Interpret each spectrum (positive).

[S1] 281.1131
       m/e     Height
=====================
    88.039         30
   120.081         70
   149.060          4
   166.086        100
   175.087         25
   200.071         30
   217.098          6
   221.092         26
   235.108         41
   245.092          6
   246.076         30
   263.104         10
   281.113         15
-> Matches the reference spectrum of Asp-Phe. Formula C13H16N2O5, ion [M+H]+, structure NC(CC(=O)O)C(=O)NC(Cc1ccccc1)C(=O)O. Class: Carboxylic acids and derivatives. Retention time: 8.3 min.
Peak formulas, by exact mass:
88.039: C3H6NO2+
120.081: C8H10N+ phenylalanine immonium
149.060: C9H9O2+ (piece *C(Cc1ccccc1)C(=O)O)
166.086: C9H12NO2+ (piece *NC(Cc1ccccc1)C(=O)O)
175.087: C10H11N2O+
200.071: C12H10NO2+ (loss of CH7NO3)
221.092: C11H13N2O3+ (piece *C(N)C(=O)NC(Cc1ccccc1)C(=O)O)
235.108: C12H15N2O3+ (loss of CH2O2)
245.092: C13H13N2O3+ (loss of 2 H2O)
246.076: C13H12NO4+ (loss of H2O + NH3)
281.113: precursor

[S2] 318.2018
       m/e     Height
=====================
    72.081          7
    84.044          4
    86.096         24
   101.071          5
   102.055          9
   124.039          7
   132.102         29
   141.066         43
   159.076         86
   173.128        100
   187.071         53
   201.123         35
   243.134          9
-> Likely formula C14H27N3O5 ([M+H]+, ion C14H28N3O5+). Retention time: 8.0 min.
Peak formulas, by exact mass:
72.081: C4H10N+
84.044: C4H6NO+
86.096: C5H12N+
101.071: C4H9N2O+
102.055: C4H8NO2+
124.039: C6H6NO2+
132.102: C6H14NO2+
141.066: C6H9N2O2+
159.076: C6H11N2O3+
173.128: C8H17N2O2+
187.071: C7H11N2O4+
201.123: C9H17N2O3+
243.134: C11H19N2O4+ (loss of C3H9NO)

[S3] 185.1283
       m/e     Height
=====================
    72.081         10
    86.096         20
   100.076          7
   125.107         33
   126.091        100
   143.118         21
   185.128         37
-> Composition C9H17N2O2+; not identified further. Retention time: 8.0 min.
Peak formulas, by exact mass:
72.081: C4H10N+
86.096: C5H12N+ (loss of C4H5NO2)
100.076: C5H10NO+ (loss of C4H7NO)
125.107: C7H13N2+ (loss of C2H4O2)
126.091: C7H12NO+ (loss of C2H5NO)
143.118: C7H15N2O+ (loss of C2H2O)
185.128: precursor

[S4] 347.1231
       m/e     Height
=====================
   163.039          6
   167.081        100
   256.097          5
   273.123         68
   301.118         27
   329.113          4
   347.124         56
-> Likely formula C17H18N2O6 ([M+H]+, ion C17H19N2O6+). Retention time: 8.2 min.
Peak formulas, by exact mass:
163.039: C9H7O3+
167.081: C8H11N2O2+
256.097: C15H14NO3+ (loss of C2H5NO3)
273.123: C15H17N2O3+ (loss of C2H2O3)
301.118: C16H17N2O4+ (loss of CH2O2)
329.113: C17H17N2O5+ (loss of H2O)
347.124: precursor

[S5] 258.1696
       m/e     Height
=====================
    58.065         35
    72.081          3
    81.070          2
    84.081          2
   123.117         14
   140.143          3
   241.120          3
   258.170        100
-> Likely formula C13H23NO4 ([M+H]+, ion C13H24NO4+). Retention time: 8.0 min.
Structure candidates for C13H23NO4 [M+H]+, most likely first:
4-oxo-4-(2,2,6,6-tetramethylpiperidin-4-yl)oxybutanoic acid, CC1(C)CC(OC(=O)CCC(=O)O)CC(C)(C)N1 (39%)
COC(=O)CC(=O)OC1CC(C)(C)NC(C)(C)C1 (7%)
not listed (54%)
Peak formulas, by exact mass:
58.065: C3H8N+
72.081: C4H10N+
81.070: C6H9+
84.081: C5H10N+
123.117: C9H15+
140.143: C9H18N+
258.170: precursor

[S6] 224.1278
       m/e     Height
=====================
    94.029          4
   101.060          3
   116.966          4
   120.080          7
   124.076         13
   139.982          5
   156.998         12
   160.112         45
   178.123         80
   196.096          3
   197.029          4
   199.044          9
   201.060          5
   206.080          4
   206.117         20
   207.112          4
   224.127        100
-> Composition C12H18NO3+; not identified further. Class: Carboxylic acids and derivatives. Retention time: 8.1 min.
Peak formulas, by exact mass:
94.029: C5H4NO+
101.060: C5H9O2+
120.080: C8H10N+
124.076: C7H10NO+
160.112: C11H14N+ (loss of CH2O2 + H2O)
178.123: C11H16NO+ (loss of CH2O2)
196.096: C10H14NO3+ (loss of C2H4)
206.117: C12H16NO2+ (loss of H2O)
224.127: precursor

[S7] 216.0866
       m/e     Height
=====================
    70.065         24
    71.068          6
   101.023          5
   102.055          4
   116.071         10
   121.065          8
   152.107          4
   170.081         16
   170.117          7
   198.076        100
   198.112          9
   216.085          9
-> Composition C9H14NO5+; not identified further. Class: Carboxylic acids and derivatives. Retention time: 8.0 min.
Peak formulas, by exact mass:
70.065: C4H8N+
101.023: C4H5O3+
102.055: C4H8NO2+
116.071: C5H10NO2+
121.065: C8H9O+ (loss of CH5NO4)
170.081: C8H12NO3+ (loss of CH2O2)
198.076: C9H12NO4+ (loss of H2O)
216.085: precursor

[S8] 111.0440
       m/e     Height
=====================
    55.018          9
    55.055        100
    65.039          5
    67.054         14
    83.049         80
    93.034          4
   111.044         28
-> Likely formula C6H6O2 ([M+H]+, ion C6H7O2+). Retention time: 8.1 min.
Structure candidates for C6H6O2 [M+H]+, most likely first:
2-Furanacetaldehyde, O=CCc1ccco1 (11%)
Hydroquinone, Oc1ccc(O)cc1 (5%)
Resorcinol, Oc1cccc(O)c1 (4%)
2-(furan-3-yl)acetaldehyde, O=CCc1ccoc1 (3%)
not listed (77%)
Peak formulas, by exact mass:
55.018: C3H3O+ (loss of C3H4O)
55.055: C4H7+ (loss of C2O2)
65.039: C5H5+ (loss of CH2O2)
67.054: C5H7+ (loss of CO2)
83.049: C5H7O+ (loss of CO)
93.034: C6H5O+ (loss of H2O)
111.044: precursor

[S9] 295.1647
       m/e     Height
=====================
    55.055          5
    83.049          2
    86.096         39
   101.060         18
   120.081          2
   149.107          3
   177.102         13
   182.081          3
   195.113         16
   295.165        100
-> Likely formula C15H22N2O4 ([M+H]+, ion C15H23N2O4+). Retention time: 8.1 min.
Peak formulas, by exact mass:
55.055: C4H7+
83.049: C5H7O+
86.096: C5H12N+
101.060: C5H9O2+
120.081: C8H10N+
149.107: C9H13N2+
177.102: C10H13N2O+
182.081: C9H12NO3+
195.113: C10H15N2O2+
295.165: precursor

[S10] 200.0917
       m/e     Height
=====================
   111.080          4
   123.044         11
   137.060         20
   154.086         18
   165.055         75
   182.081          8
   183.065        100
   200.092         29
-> Composition C9H14NO4+; not identified further. Retention time: 8.0 min.
Peak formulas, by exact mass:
111.080: C7H11O+ (loss of C2H3NO3)
123.044: C7H7O2+ (loss of C2H7NO2)
137.060: C8H9O2+ (loss of CH5NO2)
154.086: C8H12NO2+ (loss of CH2O2)
165.055: C9H9O3+ (loss of H2O + NH3)
182.081: C9H12NO3+ (loss of H2O)
183.065: C9H11O4+ (loss of NH3)
200.092: precursor

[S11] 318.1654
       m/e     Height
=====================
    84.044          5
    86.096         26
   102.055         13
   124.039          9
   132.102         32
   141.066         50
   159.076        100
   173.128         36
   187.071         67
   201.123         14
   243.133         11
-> Likely formula C13H23N3O6 ([M+H]+, ion C13H24N3O6+). Retention time: 8.1 min.
Peak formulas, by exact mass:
84.044: C4H6NO+
86.096: C5H12N+
102.055: C4H8NO2+
124.039: C6H6NO2+
132.102: C6H14NO2+
141.066: C6H9N2O2+
159.076: C6H11N2O3+
173.128: C8H17N2O2+
187.071: C7H11N2O4+
201.123: C9H17N2O3+
243.133: C11H19N2O4+ (loss of C2H5NO2)

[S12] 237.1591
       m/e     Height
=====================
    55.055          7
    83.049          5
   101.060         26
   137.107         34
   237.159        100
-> Composition C13H21N2O2+; not identified further. Retention time: 8.2 min.
Peak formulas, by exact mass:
55.055: C4H7+
83.049: C5H7O+
101.060: C5H9O2+
137.107: C8H13N2+
237.159: precursor

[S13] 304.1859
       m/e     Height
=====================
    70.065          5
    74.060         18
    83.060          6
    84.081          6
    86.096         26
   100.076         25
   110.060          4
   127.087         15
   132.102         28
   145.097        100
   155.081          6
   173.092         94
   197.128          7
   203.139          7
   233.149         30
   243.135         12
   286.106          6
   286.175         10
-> Likely formula C13H25N3O5 ([M+H]+, ion C13H26N3O5+). Class: Polypeptides. Retention time: 8.2 min.
Structure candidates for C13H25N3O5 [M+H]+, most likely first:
Ala-Thr-Leu, CC(C)CC(NC(=O)C(NC(=O)C(C)N)C(C)O)C(=O)O (11%)
Thr-Ala-Leu, CC(C)CC(NC(=O)C(C)NC(=O)C(N)C(C)O)C(=O)O (6%)
Ala-Thr-Ile, CCC(C)C(NC(=O)C(NC(=O)C(C)N)C(C)O)C(=O)O (4%)
not listed (79%)
Peak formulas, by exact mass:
70.065: C4H8N+
74.060: C3H8NO+
83.060: C4H7N2+
84.081: C5H10N+
86.096: C5H12N+
100.076: C5H10NO+
110.060: C6H8NO+
127.087: C6H11N2O+
132.102: C6H14NO2+
145.097: C6H13N2O2+
155.081: C7H11N2O2+
173.092: C7H13N2O3+
197.128: C10H17N2O2+
203.139: C9H19N2O3+
233.149: C10H21N2O4+ (loss of C3H5NO)
243.135: C11H19N2O4+ (loss of C2H7NO)
286.175: C13H24N3O4+ (loss of H2O)

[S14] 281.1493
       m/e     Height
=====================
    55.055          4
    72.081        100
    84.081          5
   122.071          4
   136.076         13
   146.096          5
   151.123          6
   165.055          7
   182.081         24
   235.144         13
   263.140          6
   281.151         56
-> Formula C14H20N2O4, ion [M+H]+. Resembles Val-Tyr (CC(C)C(N)C(=O)NC(Cc1ccc(O)cc1)C(=O)O) but not peak for peak; possibly an isomer. Belongs to Organic acids and derivatives > Carboxylic acids and derivatives. Retention time: 8.2 min.
Peak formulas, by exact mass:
55.055: C4H7+
72.081: C4H10N+
136.076: C8H10NO+
165.055: C9H9O3+
182.081: C9H12NO3+ (loss of C5H9NO)
235.144: C13H19N2O2+ (loss of CH2O2)
281.151: precursor

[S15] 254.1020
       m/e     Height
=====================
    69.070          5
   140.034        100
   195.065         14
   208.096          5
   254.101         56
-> Likely formula C12H15NO5 ([M+H]+, ion C12H16NO5+). Retention time: 8.0 min.
Peak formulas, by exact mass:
69.070: C5H9+
140.034: C6H6NO3+
195.065: C10H11O4+ (loss of C2H5NO)
208.096: C11H14NO3+ (loss of CH2O2)
254.101: precursor

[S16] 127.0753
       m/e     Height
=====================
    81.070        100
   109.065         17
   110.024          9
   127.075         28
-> Composition C7H11O2+; not identified further. Retention time: 8.3 min.
Peak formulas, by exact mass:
81.070: C6H9+ (loss of CH2O2)
109.065: C7H9O+ (loss of H2O)
127.075: precursor

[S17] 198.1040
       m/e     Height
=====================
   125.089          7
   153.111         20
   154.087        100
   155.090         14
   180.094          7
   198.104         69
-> Not annotated. Retention time: 8.2 min.

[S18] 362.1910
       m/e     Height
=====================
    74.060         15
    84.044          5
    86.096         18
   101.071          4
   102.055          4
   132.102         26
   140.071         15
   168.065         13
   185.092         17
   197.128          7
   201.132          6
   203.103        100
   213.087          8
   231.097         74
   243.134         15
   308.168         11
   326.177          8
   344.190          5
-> Likely formula C15H27N3O7 ([M+H]+, ion C15H28N3O7+). Retention time: 8.2 min.
Peak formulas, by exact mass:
74.060: C3H8NO+
84.044: C4H6NO+
86.096: C5H12N+
101.071: C4H9N2O+
102.055: C4H8NO2+
132.102: C6H14NO2+
140.071: C7H10NO2+
168.065: C8H10NO3+
185.092: C8H13N2O3+
197.128: C10H17N2O2+
203.103: C8H15N2O4+
213.087: C9H13N2O4+
231.097: C9H15N2O5+
243.134: C11H19N2O4+

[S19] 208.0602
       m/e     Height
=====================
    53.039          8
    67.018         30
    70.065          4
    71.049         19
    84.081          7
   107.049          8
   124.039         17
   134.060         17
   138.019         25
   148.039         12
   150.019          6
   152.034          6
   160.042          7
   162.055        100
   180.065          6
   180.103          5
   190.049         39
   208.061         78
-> Composition C10H10NO4+; not identified further. Retention time: 8.4 min.
Peak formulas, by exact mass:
53.039: C4H5+
67.018: C4H3O+
71.049: C4H7O+
107.049: C7H7O+
124.039: C6H6NO2+ (loss of C4H4O2)
134.060: C8H8NO+ (loss of C2H2O3)
138.019: C6H4NO3+ (loss of C4H6O)
148.039: C8H6NO2+ (loss of C2H4O2)
150.019: C7H4NO3+ (loss of C3H6O)
152.034: C7H6NO3+ (loss of C3H4O)
162.055: C9H8NO2+ (loss of CH2O2)
180.065: C9H10NO3+ (loss of CO)
190.049: C10H8NO3+ (loss of H2O)
208.061: precursor

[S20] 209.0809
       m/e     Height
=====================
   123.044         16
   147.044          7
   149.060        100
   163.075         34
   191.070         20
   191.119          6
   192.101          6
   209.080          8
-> Composition C11H13O4+; not identified further. Retention time: 8.3 min.
Peak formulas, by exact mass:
123.044: C7H7O2+ (loss of C4H6O2)
147.044: C9H7O2+ (loss of C2H6O2)
149.060: C9H9O2+ (loss of C2H4O2)
163.075: C10H11O2+ (loss of CH2O2)
191.070: C11H11O3+ (loss of H2O)
209.080: precursor

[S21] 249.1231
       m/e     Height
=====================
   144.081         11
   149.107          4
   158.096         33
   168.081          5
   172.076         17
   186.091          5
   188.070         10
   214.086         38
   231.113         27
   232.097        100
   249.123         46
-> Composition C13H17N2O3+; not identified further. Retention time: 8.3 min.
Peak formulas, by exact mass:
144.081: C10H10N+
149.107: C9H13N2+
158.096: C11H12N+ (loss of C2H5NO3)
168.081: C12H10N+ (loss of CH7NO3)
172.076: C11H10NO+ (loss of C2H7NO2)
186.091: C12H12NO+ (loss of CH5NO2)
188.070: C11H10NO2+ (loss of C2H7NO)
214.086: C13H12NO2+ (loss of H2O + NH3)
231.113: C13H15N2O2+ (loss of H2O)
232.097: C13H14NO3+ (loss of NH3)
249.123: precursor

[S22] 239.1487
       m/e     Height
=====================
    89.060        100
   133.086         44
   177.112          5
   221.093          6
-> Composition C10H23O6+; not identified further. Class: Organooxygen compounds. May be an in-source fragment. Retention time: 8.1 min.
Peak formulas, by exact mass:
89.060: C4H9O2+
133.086: C6H13O3+
177.112: C8H17O4+ (loss of C2H6O2)

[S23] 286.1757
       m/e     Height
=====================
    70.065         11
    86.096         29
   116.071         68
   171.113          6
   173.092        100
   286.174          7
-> Likely formula C13H23N3O4 ([M+H]+, ion C13H24N3O4+). Class: Carboxylic acids and derivatives. Retention time: 8.1 min.
Structure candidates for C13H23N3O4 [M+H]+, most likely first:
Leu-Pro-Gly, CC(C)CC(N)C(=O)N1CCCC1C(=O)NCC(=O)O (30%)
Ile-Pro-Gly, CCC(C)C(N)C(=O)N1CCCC1C(=O)NCC(=O)O (10%)
not listed (60%)
Peak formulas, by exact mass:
70.065: C4H8N+
86.096: C5H12N+
116.071: C5H10NO2+
171.113: C8H15N2O2+
173.092: C7H13N2O3+
286.174: precursor

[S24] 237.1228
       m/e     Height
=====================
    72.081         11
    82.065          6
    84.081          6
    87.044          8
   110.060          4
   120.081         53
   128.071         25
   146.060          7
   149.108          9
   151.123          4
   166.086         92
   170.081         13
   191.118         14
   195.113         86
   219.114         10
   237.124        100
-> Likely formula C12H16N2O3 ([M+H]+, ion C12H17N2O3+). Retention time: 8.2 min.
Peak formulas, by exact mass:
72.081: C4H10N+
82.065: C5H8N+
84.081: C5H10N+
87.044: C4H7O2+
110.060: C6H8NO+
120.081: C8H10N+
128.071: C6H10NO2+
146.060: C9H8NO+ (loss of C3H9NO2)
149.108: C9H13N2+ (loss of C3H4O3)
151.123: C9H15N2+ (loss of C3H2O3)
166.086: C9H12NO2+ (loss of C3H5NO)
170.081: C8H12NO3+ (loss of C4H5N)
191.118: C11H15N2O+ (loss of CH2O2)
195.113: C10H15N2O2+ (loss of C2H2O)
237.124: precursor

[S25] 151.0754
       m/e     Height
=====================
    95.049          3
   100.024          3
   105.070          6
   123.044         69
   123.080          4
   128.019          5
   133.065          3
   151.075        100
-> Composition C9H11O2+; not identified further. Retention time: 8.4 min.
Peak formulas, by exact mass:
95.049: C6H7O+ (loss of C3H4O)
105.070: C8H9+ (loss of CH2O2)
123.044: C7H7O2+ (loss of C2H4)
123.080: C8H11O+ (loss of CO)
133.065: C9H9O+ (loss of H2O)
151.075: precursor

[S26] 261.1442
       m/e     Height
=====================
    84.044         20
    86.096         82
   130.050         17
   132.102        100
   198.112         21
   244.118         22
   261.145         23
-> gamma-Glutamylleucine, C11H20N2O5, [M+H]+, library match (level 2). SMILES CC(C)CC(NC(=O)CCC(N)C(=O)O)C(=O)O Regioisomers cannot be ruled out by MS2. (Organic acids and derivatives / Carboxylic acids and derivatives). Retention time: 8.4 min.
Peak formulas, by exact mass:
84.044: C4H6NO+
86.096: C5H12N+
130.050: C5H8NO3+
132.102: C6H14NO2+
198.112: C10H16NO3+ (loss of CH5NO2)
244.118: C11H18NO5+ (loss of NH3)
261.145: precursor

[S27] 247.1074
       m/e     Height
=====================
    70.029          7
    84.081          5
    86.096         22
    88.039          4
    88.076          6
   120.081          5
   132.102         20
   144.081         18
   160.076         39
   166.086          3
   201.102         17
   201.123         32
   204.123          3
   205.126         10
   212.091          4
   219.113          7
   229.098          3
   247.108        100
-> Composition C13H15N2O3+; not identified further. Retention time: 8.0 min.
Peak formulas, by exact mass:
70.029: C3H4NO+
84.081: C5H10N+
88.039: C3H6NO2+
88.076: C4H10NO+
120.081: C8H10N+
144.081: C10H10N+
160.076: C10H10NO+ (loss of C3H5NO2)
166.086: C9H12NO2+ (loss of C4H3NO)
201.102: C12H13N2O+ (loss of CH2O2)
219.113: C12H15N2O2+ (loss of CO)
247.108: precursor

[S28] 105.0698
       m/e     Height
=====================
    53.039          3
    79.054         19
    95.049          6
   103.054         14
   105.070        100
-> Composition C8H9+; not identified further. Retention time: 8.0 min.
Peak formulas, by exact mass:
53.039: C4H5+ (loss of C4H4)
79.054: C6H7+ (loss of C2H2)
105.070: precursor

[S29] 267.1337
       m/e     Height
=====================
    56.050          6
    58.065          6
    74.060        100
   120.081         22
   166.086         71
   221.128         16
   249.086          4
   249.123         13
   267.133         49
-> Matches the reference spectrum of H-Thr-Phe-OH. Formula C13H18N2O4, ion [M+H]+, structure c1ccc(CC(NC(=O)C(N)C(C)O)C(=O)O)cc1. (Organic acids and derivatives / Carboxylic acids and derivatives). Retention time: 8.3 min.
Peak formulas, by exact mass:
56.050: C3H6N+
58.065: C3H8N+
74.060: C3H8NO+
120.081: C8H10N+ phenylalanine immonium
166.086: C9H12NO2+ (piece *NC(Cc1ccccc1)C(=O)O)
221.128: C12H17N2O2+ (loss of CH2O2)
249.123: C13H17N2O3+ (loss of H2O)
267.133: precursor

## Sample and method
Species: Homo sapiens
Preparation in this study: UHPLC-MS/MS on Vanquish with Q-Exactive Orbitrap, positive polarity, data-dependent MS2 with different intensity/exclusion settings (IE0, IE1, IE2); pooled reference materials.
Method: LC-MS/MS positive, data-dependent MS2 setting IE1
Material: stool
Extract: wet
Treatment: omnivore diet
Project: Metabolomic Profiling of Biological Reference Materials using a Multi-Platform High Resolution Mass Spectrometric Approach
